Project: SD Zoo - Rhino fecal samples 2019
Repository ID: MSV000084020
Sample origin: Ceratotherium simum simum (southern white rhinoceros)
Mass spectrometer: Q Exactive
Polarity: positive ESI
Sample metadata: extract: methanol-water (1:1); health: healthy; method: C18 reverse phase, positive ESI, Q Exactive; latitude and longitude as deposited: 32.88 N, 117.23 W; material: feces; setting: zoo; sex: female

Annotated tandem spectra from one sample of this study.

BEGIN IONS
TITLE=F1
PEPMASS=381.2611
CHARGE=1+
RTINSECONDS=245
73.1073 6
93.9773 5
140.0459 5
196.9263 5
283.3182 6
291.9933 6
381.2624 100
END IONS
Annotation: Unknown.

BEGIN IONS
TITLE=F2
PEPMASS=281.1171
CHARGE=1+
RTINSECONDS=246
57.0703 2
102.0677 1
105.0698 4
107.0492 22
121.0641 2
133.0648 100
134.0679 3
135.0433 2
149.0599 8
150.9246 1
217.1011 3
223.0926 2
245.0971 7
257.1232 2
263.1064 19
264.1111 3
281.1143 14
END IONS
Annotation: The ion is C18H17O3+. Class: Furanoid lignans.
Candidates for C18H18O4 [M+H-H2O]+, with the chance of each: Enterolactone, O=C1OCC(Cc2cccc(O)c2)C1Cc1cccc(O)c1: 30% | other: 70%
Annotated peaks: 107.0492 = C7H7O+ | 133.0648 = C9H9O+ | 149.0599 = C9H9O2+ | 245.0971 = C18H13O+ (loss of 2 H2O) | 263.1064 = C18H15O2+ (loss of H2O) | 281.1143 = C18H17O3+ (precursor)

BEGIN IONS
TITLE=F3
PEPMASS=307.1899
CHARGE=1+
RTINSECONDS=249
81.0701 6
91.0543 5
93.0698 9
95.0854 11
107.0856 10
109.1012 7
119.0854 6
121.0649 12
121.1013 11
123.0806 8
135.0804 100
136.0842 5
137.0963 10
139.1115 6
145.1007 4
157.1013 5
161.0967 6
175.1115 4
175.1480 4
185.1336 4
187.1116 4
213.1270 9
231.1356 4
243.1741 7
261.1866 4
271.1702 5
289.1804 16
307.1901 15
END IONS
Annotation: The ion is C18H27O4+.
Annotated peaks: 81.0701 = C6H9+ | 91.0543 = C7H7+ | 93.0698 = C7H9+ | 95.0854 = C7H11+ | 107.0856 = C8H11+ | 109.1012 = C8H13+ | 119.0854 = C9H11+ | 121.0649 = C8H9O+ | 121.1013 = C9H13+ | 123.0806 = C8H11O+ | 135.0804 = C9H11O+ | 137.0963 = C9H13O+ | 139.1115 = C9H15O+ | 145.1007 = C11H13+ | 157.1013 = C12H13+ | 161.0967 = C11H13O+ | 175.1115 = C12H15O+ | 175.1480 = C13H19+ | 187.1116 = C13H15O+ | 213.1270 = C15H17O+ (loss of C3H10O3) | 243.1741 = C17H23O+ (loss of CH2O2 + H2O) | 271.1702 = C18H23O2+ (loss of 2 H2O) | 289.1804 = C18H25O3+ (loss of H2O) | 307.1901 = C18H27O4+ (precursor)

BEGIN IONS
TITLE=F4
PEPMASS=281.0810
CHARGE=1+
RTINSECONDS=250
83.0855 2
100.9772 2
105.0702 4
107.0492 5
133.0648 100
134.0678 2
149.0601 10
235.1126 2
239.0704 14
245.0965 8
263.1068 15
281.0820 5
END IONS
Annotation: The ion is C17H13O4+.
Annotated peaks: 107.0492 = C7H7O+ | 133.0648 = C9H9O+ | 149.0601 = C9H9O2+ | 239.0704 = C15H11O3+ (loss of C2H2O) | 281.0820 = C17H13O4+ (precursor)

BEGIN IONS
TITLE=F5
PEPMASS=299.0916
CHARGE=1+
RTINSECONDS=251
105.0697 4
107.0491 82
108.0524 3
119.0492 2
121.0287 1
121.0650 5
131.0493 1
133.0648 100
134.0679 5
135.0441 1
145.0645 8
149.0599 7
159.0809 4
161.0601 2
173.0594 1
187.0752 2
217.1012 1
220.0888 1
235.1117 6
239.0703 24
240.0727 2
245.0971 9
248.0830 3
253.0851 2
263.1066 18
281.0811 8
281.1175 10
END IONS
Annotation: The ion is C17H15O5+.
Annotated peaks: 107.0491 = C7H7O+ | 121.0650 = C8H9O+ | 133.0648 = C9H9O+ | 145.0645 = C10H9O+ | 149.0599 = C9H9O2+ | 159.0809 = C11H11O+ | 239.0703 = C15H11O3+ (loss of C2H4O2) | 281.0811 = C17H13O4+ (loss of H2O)

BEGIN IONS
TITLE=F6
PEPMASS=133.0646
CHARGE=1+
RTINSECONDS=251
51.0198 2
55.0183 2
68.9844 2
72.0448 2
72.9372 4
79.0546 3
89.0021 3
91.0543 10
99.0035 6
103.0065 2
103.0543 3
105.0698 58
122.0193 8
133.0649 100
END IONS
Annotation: The ion is C9H9O+.
Annotated peaks: 55.0183 = C3H3O+ (loss of C6H6) | 79.0546 = C6H7+ (loss of C3H2O) | 91.0543 = C7H7+ (loss of C2H2O) | 103.0543 = C8H7+ (loss of CH2O) | 105.0698 = C8H9+ (loss of CO) | 133.0649 = C9H9O+ (precursor)

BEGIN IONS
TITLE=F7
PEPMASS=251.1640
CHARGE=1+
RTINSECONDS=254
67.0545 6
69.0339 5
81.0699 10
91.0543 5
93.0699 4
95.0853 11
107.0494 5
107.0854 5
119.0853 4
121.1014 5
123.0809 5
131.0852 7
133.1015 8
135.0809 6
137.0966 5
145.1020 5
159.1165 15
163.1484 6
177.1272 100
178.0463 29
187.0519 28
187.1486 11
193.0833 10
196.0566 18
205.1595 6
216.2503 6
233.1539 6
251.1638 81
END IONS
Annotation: The ion is C15H23O3+.
Annotated peaks: 67.0545 = C5H7+ | 69.0339 = C4H5O+ | 81.0699 = C6H9+ | 91.0543 = C7H7+ | 93.0699 = C7H9+ | 95.0853 = C7H11+ | 107.0494 = C7H7O+ | 107.0854 = C8H11+ | 119.0853 = C9H11+ | 121.1014 = C9H13+ | 123.0809 = C8H11O+ | 131.0852 = C10H11+ | 133.1015 = C10H13+ | 135.0809 = C9H11O+ | 137.0966 = C9H13O+ | 145.1020 = C11H13+ | 159.1165 = C12H15+ (loss of C3H8O3) | 163.1484 = C12H19+ (loss of C3H4O3) | 177.1272 = C12H17O+ (loss of C3H6O2) | 187.1486 = C14H19+ (loss of CH2O2 + H2O) | 205.1595 = C14H21O+ (loss of CH2O2) | 233.1539 = C15H21O2+ (loss of H2O) | 251.1638 = C15H23O3+ (precursor)

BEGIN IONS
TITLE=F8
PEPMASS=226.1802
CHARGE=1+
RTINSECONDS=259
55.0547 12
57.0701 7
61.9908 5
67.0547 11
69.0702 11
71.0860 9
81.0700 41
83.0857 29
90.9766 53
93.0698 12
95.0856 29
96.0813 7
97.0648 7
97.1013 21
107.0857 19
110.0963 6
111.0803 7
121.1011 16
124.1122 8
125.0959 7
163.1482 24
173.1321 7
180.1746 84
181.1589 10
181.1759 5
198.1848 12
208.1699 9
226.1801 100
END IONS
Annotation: The ion is C13H24NO2+.
Annotated peaks: 55.0547 = C4H7+ | 57.0701 = C4H9+ | 67.0547 = C5H7+ | 69.0702 = C5H9+ | 71.0860 = C5H11+ | 81.0700 = C6H9+ | 83.0857 = C6H11+ | 93.0698 = C7H9+ | 95.0856 = C7H11+ | 96.0813 = C6H10N+ | 97.0648 = C6H9O+ | 97.1013 = C7H13+ | 107.0857 = C8H11+ | 110.0963 = C7H12N+ | 111.0803 = C7H11O+ | 121.1011 = C9H13+ | 124.1122 = C8H14N+ | 125.0959 = C8H13O+ | 163.1482 = C12H19+ (loss of CH5NO2) | 173.1321 = C13H17+ (loss of 2 H2O + NH3) | 180.1746 = C12H22N+ (loss of CH2O2) | 181.1589 = C12H21O+ (loss of CH3NO) | 198.1848 = C12H24NO+ (loss of CO) | 208.1699 = C13H22NO+ (loss of H2O) | 226.1801 = C13H24NO2+ (precursor)

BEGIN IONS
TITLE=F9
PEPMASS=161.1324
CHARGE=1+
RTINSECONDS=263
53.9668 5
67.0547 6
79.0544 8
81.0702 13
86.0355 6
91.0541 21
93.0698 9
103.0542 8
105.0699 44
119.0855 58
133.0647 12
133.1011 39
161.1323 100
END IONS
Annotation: The ion is C12H17+.
Annotated peaks: 67.0547 = C5H7+ (loss of C7H10) | 79.0544 = C6H7+ (loss of C6H10) | 81.0702 = C6H9+ (loss of C6H8) | 91.0541 = C7H7+ (loss of C5H10) | 93.0698 = C7H9+ (loss of C5H8) | 103.0542 = C8H7+ (loss of C4H10) | 105.0699 = C8H9+ (loss of C4H8) | 119.0855 = C9H11+ (loss of C3H6) | 133.1011 = C10H13+ (loss of C2H4) | 161.1323 = C12H17+ (precursor)

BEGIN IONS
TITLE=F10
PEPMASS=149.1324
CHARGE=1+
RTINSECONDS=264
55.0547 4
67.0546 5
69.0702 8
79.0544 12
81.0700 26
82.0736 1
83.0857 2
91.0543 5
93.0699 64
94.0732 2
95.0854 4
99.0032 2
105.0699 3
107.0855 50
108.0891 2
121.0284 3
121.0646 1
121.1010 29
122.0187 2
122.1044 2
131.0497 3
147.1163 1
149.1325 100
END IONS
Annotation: The ion is C11H17+.
Annotated peaks: 55.0547 = C4H7+ (loss of C7H10) | 67.0546 = C5H7+ (loss of C6H10) | 69.0702 = C5H9+ (loss of C6H8) | 79.0544 = C6H7+ (loss of C5H10) | 81.0700 = C6H9+ (loss of C5H8) | 91.0543 = C7H7+ (loss of C4H10) | 93.0699 = C7H9+ (loss of C4H8) | 95.0854 = C7H11+ (loss of C4H6) | 105.0699 = C8H9+ (loss of C3H8) | 107.0855 = C8H11+ (loss of C3H6) | 121.1010 = C9H13+ (loss of C2H4) | 149.1325 = C11H17+ (precursor)

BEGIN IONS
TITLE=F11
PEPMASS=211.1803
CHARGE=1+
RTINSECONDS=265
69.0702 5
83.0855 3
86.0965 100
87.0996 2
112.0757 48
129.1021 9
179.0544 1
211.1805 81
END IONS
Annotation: The ion is C12H23N2O+.
Annotated peaks: 69.0702 = C5H9+ | 86.0965 = C5H12N+ | 112.0757 = C6H10NO+ (loss of C6H13N) | 129.1021 = C6H13N2O+ (loss of C6H10) | 211.1805 = C12H23N2O+ (precursor)

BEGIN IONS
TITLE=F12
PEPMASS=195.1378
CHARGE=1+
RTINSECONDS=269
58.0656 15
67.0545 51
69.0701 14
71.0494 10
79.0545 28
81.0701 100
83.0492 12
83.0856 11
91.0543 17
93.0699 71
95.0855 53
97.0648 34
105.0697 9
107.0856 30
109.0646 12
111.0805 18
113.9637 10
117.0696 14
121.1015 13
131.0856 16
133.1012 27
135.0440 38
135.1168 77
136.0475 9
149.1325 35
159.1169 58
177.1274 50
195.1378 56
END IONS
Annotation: The ion is C12H19O2+.
Annotated peaks: 67.0545 = C5H7+ | 69.0701 = C5H9+ | 71.0494 = C4H7O+ | 79.0545 = C6H7+ | 81.0701 = C6H9+ | 83.0492 = C5H7O+ | 83.0856 = C6H11+ | 91.0543 = C7H7+ | 93.0699 = C7H9+ | 95.0855 = C7H11+ | 97.0648 = C6H9O+ (loss of C6H10O) | 105.0697 = C8H9+ (loss of C4H10O2) | 107.0856 = C8H11+ (loss of C4H8O2) | 109.0646 = C7H9O+ (loss of C5H10O) | 111.0805 = C7H11O+ (loss of C5H8O) | 117.0696 = C9H9+ (loss of C3H10O2) | 121.1015 = C9H13+ (loss of C3H6O2) | 131.0856 = C10H11+ (loss of C2H8O2) | 133.1012 = C10H13+ (loss of C2H6O2) | 135.1168 = C10H15+ (loss of C2H4O2) | 149.1325 = C11H17+ (loss of CH2O2) | 159.1169 = C12H15+ (loss of 2 H2O) | 177.1274 = C12H17O+ (loss of H2O) | 195.1378 = C12H19O2+ (precursor)
